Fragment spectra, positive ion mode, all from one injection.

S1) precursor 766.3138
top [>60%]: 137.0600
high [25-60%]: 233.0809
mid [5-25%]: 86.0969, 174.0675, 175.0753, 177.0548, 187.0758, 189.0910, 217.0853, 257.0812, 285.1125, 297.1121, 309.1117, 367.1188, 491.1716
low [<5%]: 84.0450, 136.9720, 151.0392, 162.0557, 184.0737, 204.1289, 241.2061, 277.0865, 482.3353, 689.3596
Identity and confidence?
No annotation. Observed at 339 s.

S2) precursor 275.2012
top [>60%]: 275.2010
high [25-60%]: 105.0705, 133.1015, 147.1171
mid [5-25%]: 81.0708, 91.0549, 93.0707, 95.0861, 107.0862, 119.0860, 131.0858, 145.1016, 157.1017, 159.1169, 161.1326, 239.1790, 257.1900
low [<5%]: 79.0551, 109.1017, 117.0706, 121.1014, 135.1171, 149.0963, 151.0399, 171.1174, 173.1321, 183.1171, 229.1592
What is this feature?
Composition C18H27O2+; not identified further. Confidence 1.00. Observed at 341 s.
Annotated peaks: 79.0551 C6H7+ (C12H20O2 lost); 81.0708 C6H9+ (C12H18O2 lost); 91.0549 C7H7+ (C11H20O2 lost); 93.0707 C7H9+ (C11H18O2 lost); 95.0861 C7H11+ (C11H16O2 lost); 105.0705 C8H9+ (C10H18O2 lost); 107.0862 C8H11+ (C10H16O2 lost); 109.1017 C8H13+ (C10H14O2 lost); 117.0706 C9H9+ (C9H18O2 lost); 119.0860 C9H11+ (C9H16O2 lost); 121.1014 C9H13+ (C9H14O2 lost); 131.0858 C10H11+ (C8H16O2 lost); 133.1015 C10H13+ (C8H14O2 lost); 135.1171 C10H15+ (C8H12O2 lost); 145.1016 C11H13+ (C7H14O2 lost); 147.1171 C11H15+ (C7H12O2 lost); 149.0963 C10H13O+ (C8H14O lost); 157.1017 C12H13+ (C6H14O2 lost); 159.1169 C12H15+ (C6H12O2 lost); 161.1326 C12H17+ (C6H10O2 lost); 171.1174 C13H15+ (C5H12O2 lost); 173.1321 C13H17+ (C5H10O2 lost); 229.1592 C16H21O+ (C2H6O lost); 239.1790 C18H23+ (2 H2O lost); 257.1900 C18H25O+ (H2O lost); 275.2010 C18H27O2+ (precursor)

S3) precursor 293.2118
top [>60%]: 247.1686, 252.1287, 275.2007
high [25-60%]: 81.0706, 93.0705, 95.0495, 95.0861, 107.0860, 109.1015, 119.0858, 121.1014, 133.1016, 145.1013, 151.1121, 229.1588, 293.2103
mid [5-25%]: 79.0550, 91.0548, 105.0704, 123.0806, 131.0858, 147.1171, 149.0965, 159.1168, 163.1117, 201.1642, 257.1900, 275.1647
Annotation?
Composition C18H29O3+; not identified further. Confidence 1.00. Observed at 348 s.
Annotated peaks: 79.0550 C6H7+; 81.0706 C6H9+; 91.0548 C7H7+; 93.0705 C7H9+; 95.0495 C6H7O+ (C12H22O2 lost); 95.0861 C7H11+ (C11H18O3 lost); 105.0704 C8H9+ (C10H20O3 lost); 107.0860 C8H11+ (C10H18O3 lost); 109.1015 C8H13+ (C10H16O3 lost); 119.0858 C9H11+ (C9H18O3 lost); 121.1014 C9H13+ (C9H16O3 lost); 123.0806 C8H11O+ (C10H18O2 lost); 131.0858 C10H11+ (C8H18O3 lost); 133.1016 C10H13+ (C8H16O3 lost); 145.1013 C11H13+ (C7H16O3 lost); 147.1171 C11H15+ (C7H14O3 lost); 149.0965 C10H13O+ (C8H16O2 lost); 151.1121 C10H15O+ (C8H14O2 lost); 159.1168 C12H15+ (C6H14O3 lost); 163.1117 C11H15O+ (C7H14O2 lost); 201.1642 C15H21+ (C3H8O3 lost); 229.1588 C16H21O+ (C2H8O2 lost); 247.1686 C16H23O2+ (C2H6O lost); 257.1900 C18H25O+ (2 H2O lost); 275.2007 C18H27O2+ (H2O lost); 293.2103 C18H29O3+ (precursor)

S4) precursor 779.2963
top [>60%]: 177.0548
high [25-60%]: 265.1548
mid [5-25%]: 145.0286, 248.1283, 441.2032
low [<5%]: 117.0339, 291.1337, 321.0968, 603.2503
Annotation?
Not annotated. Observed at 350 s.

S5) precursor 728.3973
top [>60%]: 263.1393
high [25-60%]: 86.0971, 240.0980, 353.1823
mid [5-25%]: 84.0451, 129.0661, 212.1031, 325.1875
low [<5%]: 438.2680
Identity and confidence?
Composition C36H54N7O9+; not identified further. Class: Polypeptides. Confidence 0.97. Observed at 351 s.
Annotated peaks: 84.0451 C4H6NO+; 86.0971 C5H12N+; 129.0661 C5H9N2O2+; 212.1031 C9H14N3O3+; 240.0980 C10H14N3O4+; 263.1393 C14H19N2O3+

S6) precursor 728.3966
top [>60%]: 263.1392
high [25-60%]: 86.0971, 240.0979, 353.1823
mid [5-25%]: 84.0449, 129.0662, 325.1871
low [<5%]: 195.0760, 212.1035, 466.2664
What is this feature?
Composition C36H54N7O9+; not identified further. Confidence 0.97. Observed at 352 s.
Annotated peaks: 84.0449 C4H6NO+; 86.0971 C5H12N+; 129.0662 C5H9N2O2+; 212.1035 C9H14N3O3+; 240.0979 C10H14N3O4+; 263.1392 C14H19N2O3+

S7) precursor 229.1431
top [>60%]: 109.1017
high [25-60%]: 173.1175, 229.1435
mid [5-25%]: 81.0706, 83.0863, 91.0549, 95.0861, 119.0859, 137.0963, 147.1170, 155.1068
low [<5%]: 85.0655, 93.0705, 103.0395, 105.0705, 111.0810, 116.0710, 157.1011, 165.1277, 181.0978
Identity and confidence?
Composition C12H21O4+; not identified further. Confidence 1.00. Observed at 366 s.
Annotated peaks: 81.0706 C6H9+ (C6H12O4 lost); 83.0863 C6H11+ (C6H10O4 lost); 91.0549 C7H7+ (C5H14O4 lost); 95.0861 C7H11+ (C5H10O4 lost); 109.1017 C8H13+ (C4H8O4 lost); 111.0810 C7H11O+ (C5H10O3 lost); 119.0859 C9H11+ (C3H10O4 lost); 137.0963 C9H13O+ (C3H8O3 lost); 147.1170 C11H15+ (CH6O4 lost); 155.1068 C9H15O2+ (C3H6O2 lost); 165.1277 C11H17O+ (CH2O2 + H2O lost); 173.1175 C9H17O3+ (C3H4O lost); 229.1435 C12H21O4+ (precursor)

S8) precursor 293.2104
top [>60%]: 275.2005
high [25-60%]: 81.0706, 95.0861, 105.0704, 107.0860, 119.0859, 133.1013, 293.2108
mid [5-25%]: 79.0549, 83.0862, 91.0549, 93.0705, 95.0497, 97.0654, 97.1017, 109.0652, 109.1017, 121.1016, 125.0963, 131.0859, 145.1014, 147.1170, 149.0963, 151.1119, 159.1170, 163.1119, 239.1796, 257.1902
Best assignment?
Composition C18H29O3+; not identified further. Confidence 1.00. Observed at 368 s.
Annotated peaks: 79.0549 C6H7+; 81.0706 C6H9+; 83.0862 C6H11+; 91.0549 C7H7+; 93.0705 C7H9+; 95.0497 C6H7O+ (C12H22O2 lost); 95.0861 C7H11+ (C11H18O3 lost); 97.0654 C6H9O+ (C12H20O2 lost); 97.1017 C7H13+ (C11H16O3 lost); 105.0704 C8H9+ (C10H20O3 lost); 107.0860 C8H11+ (C10H18O3 lost); 109.0652 C7H9O+ (C11H20O2 lost); 109.1017 C8H13+ (C10H16O3 lost); 119.0859 C9H11+ (C9H18O3 lost); 121.1016 C9H13+ (C9H16O3 lost); 125.0963 C8H13O+ (C10H16O2 lost); 131.0859 C10H11+ (C8H18O3 lost); 133.1013 C10H13+ (C8H16O3 lost); 145.1014 C11H13+ (C7H16O3 lost); 147.1170 C11H15+ (C7H14O3 lost); 149.0963 C10H13O+ (C8H16O2 lost); 151.1119 C10H15O+ (C8H14O2 lost); 159.1170 C12H15+ (C6H14O3 lost); 163.1119 C11H15O+ (C7H14O2 lost); 239.1796 C18H23+ (3 H2O lost); 257.1902 C18H25O+ (2 H2O lost); 275.2005 C18H27O2+ (H2O lost); 293.2108 C18H29O3+ (precursor)

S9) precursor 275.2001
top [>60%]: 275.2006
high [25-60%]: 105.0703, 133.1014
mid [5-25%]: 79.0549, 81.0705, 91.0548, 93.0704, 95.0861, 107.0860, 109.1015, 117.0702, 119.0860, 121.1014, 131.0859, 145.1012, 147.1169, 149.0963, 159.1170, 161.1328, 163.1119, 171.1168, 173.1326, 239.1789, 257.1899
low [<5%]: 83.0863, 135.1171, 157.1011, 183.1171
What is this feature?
Composition C18H27O2+; not identified further. Confidence 1.00. Observed at 369 s.
Annotated peaks: 79.0549 C6H7+ (C12H20O2 lost); 81.0705 C6H9+ (C12H18O2 lost); 83.0863 C6H11+ (C12H16O2 lost); 91.0548 C7H7+ (C11H20O2 lost); 93.0704 C7H9+ (C11H18O2 lost); 95.0861 C7H11+ (C11H16O2 lost); 105.0703 C8H9+ (C10H18O2 lost); 107.0860 C8H11+ (C10H16O2 lost); 109.1015 C8H13+ (C10H14O2 lost); 117.0702 C9H9+ (C9H18O2 lost); 119.0860 C9H11+ (C9H16O2 lost); 121.1014 C9H13+ (C9H14O2 lost); 131.0859 C10H11+ (C8H16O2 lost); 133.1014 C10H13+ (C8H14O2 lost); 135.1171 C10H15+ (C8H12O2 lost); 145.1012 C11H13+ (C7H14O2 lost); 147.1169 C11H15+ (C7H12O2 lost); 149.0963 C10H13O+ (C8H14O lost); 157.1011 C12H13+ (C6H14O2 lost); 159.1170 C12H15+ (C6H12O2 lost); 161.1328 C12H17+ (C6H10O2 lost); 163.1119 C11H15O+ (C7H12O lost); 171.1168 C13H15+ (C5H12O2 lost); 173.1326 C13H17+ (C5H10O2 lost); 239.1789 C18H23+ (2 H2O lost); 257.1899 C18H25O+ (H2O lost); 275.2006 C18H27O2+ (precursor)

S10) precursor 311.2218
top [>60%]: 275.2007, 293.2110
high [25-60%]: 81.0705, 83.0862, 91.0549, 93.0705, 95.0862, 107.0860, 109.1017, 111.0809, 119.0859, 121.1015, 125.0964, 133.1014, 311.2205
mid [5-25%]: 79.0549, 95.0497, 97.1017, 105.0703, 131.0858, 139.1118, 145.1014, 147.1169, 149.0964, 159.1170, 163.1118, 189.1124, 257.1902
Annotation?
Composition C18H31O4+; not identified further. Confidence 1.00. Observed at 369 s.
Annotated peaks: 79.0549 C6H7+; 81.0705 C6H9+; 83.0862 C6H11+; 91.0549 C7H7+; 93.0705 C7H9+; 95.0497 C6H7O+; 95.0862 C7H11+; 97.1017 C7H13+; 105.0703 C8H9+; 107.0860 C8H11+; 109.1017 C8H13+; 111.0809 C7H11O+; 119.0859 C9H11+ (C9H20O4 lost); 121.1015 C9H13+ (C9H18O4 lost); 125.0964 C8H13O+ (C10H18O3 lost); 131.0858 C10H11+ (C8H20O4 lost); 133.1014 C10H13+ (C8H18O4 lost); 139.1118 C9H15O+ (C9H16O3 lost); 145.1014 C11H13+ (C7H18O4 lost); 147.1169 C11H15+ (C7H16O4 lost); 149.0964 C10H13O+ (C8H18O3 lost); 159.1170 C12H15+ (C6H16O4 lost); 163.1118 C11H15O+ (C7H16O3 lost); 189.1124 C9H17O4+ (C9H14 lost); 257.1902 C18H25O+ (3 H2O lost); 275.2007 C18H27O2+ (2 H2O lost); 293.2110 C18H29O3+ (H2O lost); 311.2205 C18H31O4+ (precursor)

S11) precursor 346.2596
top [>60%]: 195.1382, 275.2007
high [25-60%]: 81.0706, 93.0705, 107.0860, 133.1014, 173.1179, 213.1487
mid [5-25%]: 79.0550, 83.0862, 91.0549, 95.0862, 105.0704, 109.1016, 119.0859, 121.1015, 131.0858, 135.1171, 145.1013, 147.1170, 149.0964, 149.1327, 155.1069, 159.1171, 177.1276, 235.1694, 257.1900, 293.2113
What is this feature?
Ion C18H36NO5+, likely [M+NH4]+ of C18H32O5; structure open. Confidence 0.98. Observed at 370 s.
Annotated peaks: 79.0550 C6H7+; 81.0706 C6H9+; 83.0862 C6H11+; 91.0549 C7H7+; 93.0705 C7H9+; 95.0862 C7H11+; 105.0704 C8H9+; 107.0860 C8H11+; 109.1016 C8H13+; 119.0859 C9H11+; 121.1015 C9H13+; 131.0858 C10H11+; 133.1014 C10H13+; 135.1171 C10H15+; 145.1013 C11H13+; 147.1170 C11H15+ (C7H21NO5 lost); 149.0964 C10H13O+ (C8H23NO4 lost); 149.1327 C11H17+ (C7H19NO5 lost); 155.1069 C9H15O2+ (C9H21NO3 lost); 159.1171 C12H15+ (C6H21NO5 lost); 173.1179 C9H17O3+ (C9H19NO2 lost); 177.1276 C12H17O+ (C6H19NO4 lost); 213.1487 C12H21O3+ (C6H15NO2 lost); 235.1694 C15H23O2+ (C3H13NO3 lost); 257.1900 C18H25O+ (H11NO4 lost); 275.2007 C18H27O2+ (H9NO3 lost); 293.2113 C18H29O3+ (2 H2O + NH3 lost)

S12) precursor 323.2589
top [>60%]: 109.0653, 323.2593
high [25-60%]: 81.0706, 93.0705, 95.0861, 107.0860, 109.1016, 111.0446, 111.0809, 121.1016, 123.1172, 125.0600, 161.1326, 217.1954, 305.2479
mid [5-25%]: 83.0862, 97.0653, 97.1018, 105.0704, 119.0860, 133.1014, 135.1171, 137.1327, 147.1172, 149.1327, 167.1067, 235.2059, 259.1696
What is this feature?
Composition C20H35O3+; not identified further. Confidence 1.00. Observed at 370 s.
Annotated peaks: 81.0706 C6H9+; 83.0862 C6H11+; 93.0705 C7H9+; 95.0861 C7H11+; 97.0653 C6H9O+; 97.1018 C7H13+; 105.0704 C8H9+; 107.0860 C8H11+; 109.0653 C7H9O+; 109.1016 C8H13+; 111.0446 C6H7O2+; 111.0809 C7H11O+; 119.0860 C9H11+; 121.1016 C9H13+; 123.1172 C9H15+; 125.0600 C7H9O2+ (C13H26O lost); 133.1014 C10H13+ (C10H22O3 lost); 135.1171 C10H15+ (C10H20O3 lost); 137.1327 C10H17+ (C10H18O3 lost); 147.1172 C11H15+ (C9H20O3 lost); 149.1327 C11H17+ (C9H18O3 lost); 161.1326 C12H17+ (C8H18O3 lost); 167.1067 C10H15O2+ (C10H20O lost); 217.1954 C16H25+ (C4H10O3 lost); 235.2059 C16H27O+ (C4H8O2 lost); 305.2479 C20H33O2+ (H2O lost); 323.2593 C20H35O3+ (precursor)

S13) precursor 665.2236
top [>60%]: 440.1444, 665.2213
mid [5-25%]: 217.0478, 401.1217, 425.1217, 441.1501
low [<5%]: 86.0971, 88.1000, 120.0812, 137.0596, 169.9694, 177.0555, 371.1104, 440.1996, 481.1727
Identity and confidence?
Ion C33H38NaO13+, likely [M+Na]+ of C33H38O13; structure open. Class: Furanoid lignans. Confidence 0.97. Observed at 372 s.
Annotated peaks: 137.0596 C8H9O2+; 177.0555 C10H9O3+; 217.0478 C10H10NaO4+; 371.1104 C18H20NaO7+; 401.1217 C19H22NaO8+; 425.1217 C21H22NaO8+; 440.1444 C22H25NaO8+•; 481.1727 C23H29O11+ (C10H9NaO2 lost); 665.2213 C33H38NaO13+ (precursor)
Possible structures for C33H38O13 [M+Na]+ (probability): HDPP-syringaresinol, COc1cc(C(=O)C(CO)Oc2c(OC)cc(C3OCC4C(c5cc(OC)c(O)c(OC)c5)OCC34)cc2OC)cc(OC)c1O (in silico) (0.23); none of these (0.77)

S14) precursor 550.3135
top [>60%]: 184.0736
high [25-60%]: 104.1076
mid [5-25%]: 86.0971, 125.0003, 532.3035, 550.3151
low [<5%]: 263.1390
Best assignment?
Composition C26H49NO9P+; not identified further. Confidence 0.93. Observed at 373 s.
Annotated peaks: 86.0971 C5H12N+; 104.1076 C5H14NO+; 125.0003 C2H6O4P+; 184.0736 C5H15NO4P+; 532.3035 C26H47NO8P+ (H2O lost); 550.3151 C26H49NO9P+ (precursor)

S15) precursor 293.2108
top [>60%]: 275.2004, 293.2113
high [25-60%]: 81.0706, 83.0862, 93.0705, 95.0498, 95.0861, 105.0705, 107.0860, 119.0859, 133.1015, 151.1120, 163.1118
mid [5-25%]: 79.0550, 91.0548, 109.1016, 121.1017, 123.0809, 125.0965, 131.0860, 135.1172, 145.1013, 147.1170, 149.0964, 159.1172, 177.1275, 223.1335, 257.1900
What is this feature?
Composition C18H29O3+; not identified further. Confidence 0.99. Observed at 374 s.
Annotated peaks: 79.0550 C6H7+; 81.0706 C6H9+; 83.0862 C6H11+; 91.0548 C7H7+; 93.0705 C7H9+; 95.0498 C6H7O+ (C12H22O2 lost); 95.0861 C7H11+ (C11H18O3 lost); 105.0705 C8H9+ (C10H20O3 lost); 107.0860 C8H11+ (C10H18O3 lost); 109.1016 C8H13+ (C10H16O3 lost); 119.0859 C9H11+ (C9H18O3 lost); 121.1017 C9H13+ (C9H16O3 lost); 123.0809 C8H11O+ (C10H18O2 lost); 125.0965 C8H13O+ (C10H16O2 lost); 131.0860 C10H11+ (C8H18O3 lost); 133.1015 C10H13+ (C8H16O3 lost); 135.1172 C10H15+ (C8H14O3 lost); 145.1013 C11H13+ (C7H16O3 lost); 147.1170 C11H15+ (C7H14O3 lost); 149.0964 C10H13O+ (C8H16O2 lost); 151.1120 C10H15O+ (C8H14O2 lost); 159.1172 C12H15+ (C6H14O3 lost); 163.1118 C11H15O+ (C7H14O2 lost); 177.1275 C12H17O+ (C6H12O2 lost); 223.1335 C13H19O3+ (C5H10 lost); 257.1900 C18H25O+ (2 H2O lost); 275.2004 C18H27O2+ (H2O lost); 293.2113 C18H29O3+ (precursor)

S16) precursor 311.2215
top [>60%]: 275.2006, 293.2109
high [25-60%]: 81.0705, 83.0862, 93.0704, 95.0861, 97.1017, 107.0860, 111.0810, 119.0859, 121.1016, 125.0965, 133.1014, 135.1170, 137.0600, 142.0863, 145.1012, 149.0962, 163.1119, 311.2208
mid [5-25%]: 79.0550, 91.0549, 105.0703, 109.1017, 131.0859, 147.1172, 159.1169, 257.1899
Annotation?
Composition C18H31O4+; not identified further. Class: Fatty Acyls. Confidence 1.00. Observed at 375 s.
Annotated peaks: 79.0550 C6H7+; 81.0705 C6H9+; 83.0862 C6H11+; 91.0549 C7H7+; 93.0704 C7H9+; 95.0861 C7H11+; 97.1017 C7H13+; 105.0703 C8H9+; 107.0860 C8H11+; 109.1017 C8H13+; 111.0810 C7H11O+; 119.0859 C9H11+ (C9H20O4 lost); 121.1016 C9H13+ (C9H18O4 lost); 125.0965 C8H13O+ (C10H18O3 lost); 131.0859 C10H11+ (C8H20O4 lost); 133.1014 C10H13+ (C8H18O4 lost); 135.1170 C10H15+ (C8H16O4 lost); 137.0600 C8H9O2+ (C10H22O2 lost); 145.1012 C11H13+ (C7H18O4 lost); 147.1172 C11H15+ (C7H16O4 lost); 149.0962 C10H13O+ (C8H18O3 lost); 159.1169 C12H15+ (C6H16O4 lost); 163.1119 C11H15O+ (C7H16O3 lost); 257.1899 C18H25O+ (3 H2O lost); 275.2006 C18H27O2+ (2 H2O lost); 293.2109 C18H29O3+ (H2O lost); 311.2208 C18H31O4+ (precursor)

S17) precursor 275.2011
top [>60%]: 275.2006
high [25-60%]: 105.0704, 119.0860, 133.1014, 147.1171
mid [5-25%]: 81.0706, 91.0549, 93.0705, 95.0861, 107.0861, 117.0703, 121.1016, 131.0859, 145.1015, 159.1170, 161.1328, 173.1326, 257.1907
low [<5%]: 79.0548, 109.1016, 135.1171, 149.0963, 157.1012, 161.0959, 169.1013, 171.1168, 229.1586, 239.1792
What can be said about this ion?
Composition C18H27O2+; not identified further. May be an in-source fragment. Confidence 1.00. Observed at 375 s.
Annotated peaks: 79.0548 C6H7+ (C12H20O2 lost); 81.0706 C6H9+ (C12H18O2 lost); 91.0549 C7H7+ (C11H20O2 lost); 93.0705 C7H9+ (C11H18O2 lost); 95.0861 C7H11+ (C11H16O2 lost); 105.0704 C8H9+ (C10H18O2 lost); 107.0861 C8H11+ (C10H16O2 lost); 109.1016 C8H13+ (C10H14O2 lost); 117.0703 C9H9+ (C9H18O2 lost); 119.0860 C9H11+ (C9H16O2 lost); 121.1016 C9H13+ (C9H14O2 lost); 131.0859 C10H11+ (C8H16O2 lost); 133.1014 C10H13+ (C8H14O2 lost); 135.1171 C10H15+ (C8H12O2 lost); 145.1015 C11H13+ (C7H14O2 lost); 147.1171 C11H15+ (C7H12O2 lost); 149.0963 C10H13O+ (C8H14O lost); 157.1012 C12H13+ (C6H14O2 lost); 159.1170 C12H15+ (C6H12O2 lost); 161.0959 C11H13O+ (C7H14O lost); 161.1328 C12H17+ (C6H10O2 lost); 171.1168 C13H15+ (C5H12O2 lost); 173.1326 C13H17+ (C5H10O2 lost); 229.1586 C16H21O+ (C2H6O lost); 239.1792 C18H23+ (2 H2O lost); 257.1907 C18H25O+ (H2O lost); 275.2006 C18H27O2+ (precursor)

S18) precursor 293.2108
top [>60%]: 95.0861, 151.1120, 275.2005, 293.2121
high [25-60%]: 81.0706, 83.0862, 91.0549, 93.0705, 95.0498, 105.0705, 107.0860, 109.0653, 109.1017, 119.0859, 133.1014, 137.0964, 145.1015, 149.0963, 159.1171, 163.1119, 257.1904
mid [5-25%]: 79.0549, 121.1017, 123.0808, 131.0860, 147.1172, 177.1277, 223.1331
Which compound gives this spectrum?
Composition C18H29O3+; not identified further. Confidence 1.00. Observed at 380 s.
Annotated peaks: 79.0549 C6H7+; 81.0706 C6H9+; 83.0862 C6H11+; 91.0549 C7H7+; 93.0705 C7H9+; 95.0498 C6H7O+ (C12H22O2 lost); 95.0861 C7H11+ (C11H18O3 lost); 105.0705 C8H9+ (C10H20O3 lost); 107.0860 C8H11+ (C10H18O3 lost); 109.0653 C7H9O+ (C11H20O2 lost); 109.1017 C8H13+ (C10H16O3 lost); 119.0859 C9H11+ (C9H18O3 lost); 121.1017 C9H13+ (C9H16O3 lost); 123.0808 C8H11O+ (C10H18O2 lost); 131.0860 C10H11+ (C8H18O3 lost); 133.1014 C10H13+ (C8H16O3 lost); 137.0964 C9H13O+ (C9H16O2 lost); 145.1015 C11H13+ (C7H16O3 lost); 147.1172 C11H15+ (C7H14O3 lost); 149.0963 C10H13O+ (C8H16O2 lost); 151.1120 C10H15O+ (C8H14O2 lost); 159.1171 C12H15+ (C6H14O3 lost); 163.1119 C11H15O+ (C7H14O2 lost); 177.1277 C12H17O+ (C6H12O2 lost); 223.1331 C13H19O3+ (C5H10 lost); 257.1904 C18H25O+ (2 H2O lost); 275.2005 C18H27O2+ (H2O lost); 293.2121 C18H29O3+ (precursor)

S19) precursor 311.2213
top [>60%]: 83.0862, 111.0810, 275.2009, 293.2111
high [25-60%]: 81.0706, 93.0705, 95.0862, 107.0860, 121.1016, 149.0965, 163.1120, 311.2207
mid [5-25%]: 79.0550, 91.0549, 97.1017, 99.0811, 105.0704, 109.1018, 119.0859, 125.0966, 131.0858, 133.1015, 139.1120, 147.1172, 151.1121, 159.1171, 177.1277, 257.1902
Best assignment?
Composition C18H31O4+; not identified further. Class: Fatty Acyls. Confidence 1.00. Observed at 382 s.
Annotated peaks: 79.0550 C6H7+; 81.0706 C6H9+; 83.0862 C6H11+; 91.0549 C7H7+; 93.0705 C7H9+; 95.0862 C7H11+; 97.1017 C7H13+; 99.0811 C6H11O+; 105.0704 C8H9+; 107.0860 C8H11+; 109.1018 C8H13+; 111.0810 C7H11O+; 119.0859 C9H11+ (C9H20O4 lost); 121.1016 C9H13+ (C9H18O4 lost); 125.0966 C8H13O+ (C10H18O3 lost); 131.0858 C10H11+ (C8H20O4 lost); 133.1015 C10H13+ (C8H18O4 lost); 139.1120 C9H15O+ (C9H16O3 lost); 147.1172 C11H15+ (C7H16O4 lost); 149.0965 C10H13O+ (C8H18O3 lost); 151.1121 C10H15O+ (C8H16O3 lost); 159.1171 C12H15+ (C6H16O4 lost); 163.1120 C11H15O+ (C7H16O3 lost); 177.1277 C12H17O+ (C6H14O3 lost); 257.1902 C18H25O+ (3 H2O lost); 275.2009 C18H27O2+ (2 H2O lost); 293.2111 C18H29O3+ (H2O lost); 311.2207 C18H31O4+ (precursor)

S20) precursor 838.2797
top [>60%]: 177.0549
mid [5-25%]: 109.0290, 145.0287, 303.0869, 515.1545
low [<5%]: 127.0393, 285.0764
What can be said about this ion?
[M+NH4]+ of C38H44O20: Smiglaside C (Not validated), COc1cc(C=CC(=O)OCC2OC(CO)(OC3OC(COC(C)=O)C(OC(C)=O)C(O)C3OC(C)=O)C(OC(=O)C=Cc3ccc(O)c(OC)c3)C2O)ccc1O, or an isomer much like it. Class: Carboxylic acids and derivatives. Confidence 0.99. Observed at 382 s.
Annotated peaks: 109.0290 C6H5O2+; 127.0393 C6H7O3+; 145.0287 C9H5O2+; 177.0549 C10H9O3+; 303.0869 C16H15O6+; 515.1545 C26H27O11+
Possible structures for C38H44O20 [M+NH4]+ (probability): Smiglaside C (Not validated), COc1cc(C=CC(=O)OCC2OC(CO)(OC3OC(COC(C)=O)C(OC(C)=O)C(O)C3OC(C)=O)C(OC(=O)C=Cc3ccc(O)c(OC)c3)C2O)ccc1O (0.35); COc1cc(C=CC(=O)OCC2OC(COC(C)=O)(OC3OC(COC(C)=O)C(O)C(O)C3O)C(OC(=O)C=Cc3ccc(O)c(OC)c3)C2OC(C)=O)ccc1O (0.03); none of these (0.62)

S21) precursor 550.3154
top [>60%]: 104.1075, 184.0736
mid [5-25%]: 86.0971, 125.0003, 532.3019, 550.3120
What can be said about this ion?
Composition C26H49NO9P+; not identified further. Class: Glycerophospholipids. Confidence 0.93. Observed at 383 s.
Annotated peaks: 86.0971 C5H12N+; 104.1075 C5H14NO+; 125.0003 C2H6O4P+; 184.0736 C5H15NO4P+; 550.3120 C26H49NO9P+ (precursor)

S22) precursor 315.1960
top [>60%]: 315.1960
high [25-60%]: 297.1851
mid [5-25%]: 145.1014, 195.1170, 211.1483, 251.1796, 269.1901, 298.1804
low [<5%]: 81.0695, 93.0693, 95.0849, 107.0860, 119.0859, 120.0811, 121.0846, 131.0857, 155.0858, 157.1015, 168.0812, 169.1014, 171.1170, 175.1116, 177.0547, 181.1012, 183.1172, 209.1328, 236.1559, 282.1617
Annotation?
Composition C20H27O3+; not identified further. Class: Prenol lipids. Confidence 1.00. Observed at 384 s.
Annotated peaks: 81.0695 C6H9+; 93.0693 C7H9+; 95.0849 C7H11+; 119.0859 C9H11+ (C11H16O3 lost); 131.0857 C10H11+ (C10H16O3 lost); 145.1014 C11H13+ (C9H14O3 lost); 155.0858 C12H11+ (C8H16O3 lost); 157.1015 C12H13+ (C8H14O3 lost); 169.1014 C13H13+ (C7H14O3 lost); 171.1170 C13H15+ (C7H12O3 lost); 175.1116 C12H15O+ (C8H12O2 lost); 177.0547 C10H9O3+ (C10H18 lost); 183.1172 C14H15+ (C6H12O3 lost); 195.1170 C15H15+ (C5H12O3 lost); 209.1328 C16H17+ (C4H10O3 lost); 211.1483 C16H19+ (C4H8O3 lost); 251.1796 C19H23+ (CH2O2 + H2O lost); 269.1901 C19H25O+ (CH2O2 lost); 297.1851 C20H25O2+ (H2O lost); 315.1960 C20H27O3+ (precursor)

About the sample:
Organism: Mus musculus
Mass spectrometer: Q Exactive
Study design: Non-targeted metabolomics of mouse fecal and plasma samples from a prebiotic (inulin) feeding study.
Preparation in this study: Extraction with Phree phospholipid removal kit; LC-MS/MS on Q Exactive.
Extract: Phree phospholipid removal kit
Treatment: inulin prebiotic
Data set: Plasma and Fecal Samples
